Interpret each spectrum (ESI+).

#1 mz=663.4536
373.232 4
383.143 7 C22H24O4P+
415.079 5
439.201 29 C26H32O4P+
440.203 8
495.264 100 C30H40O4P+
496.269 25
496.327 7
551.327 58 C34H48O4P+
552.332 31
553.331 4
607.391 30 C38H56O4P+
608.388 12
663.457 9 precursor
ID: C42H63O4P, [M+H]+: Tris(2,4-di-tert-butylphenyl)phosphate or an isomer (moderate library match). CC(C)(C)c1ccc(OP(=O)(Oc2ccc(C(C)(C)C)cc2C(C)(C)C)Oc2ccc(C(C)(C)C)cc2C(C)(C)C)c(C(C)(C)C)c1. Class: Organic phosphoric acids and derivatives. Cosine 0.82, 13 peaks. Retention time: 667 s.

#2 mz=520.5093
147.013 20
153.045 41
176.859 23
242.281 28
246.124 21
254.274 22
255.236 21
258.265 22
262.247 22
264.267 100 C18H34N+
284.287 24
349.156 28
463.244 24
481.375 20
ID: Lipid: Cer 18:1;O2/16:0 (C34H67NO3, [M+H-H2O]+). Retention time: 665 s.

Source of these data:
Sample origin: Porites
Mass spectrometer: maXis
Study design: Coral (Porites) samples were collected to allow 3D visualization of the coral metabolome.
Material: coral tissue
Project: 3D Coral Metabolomics
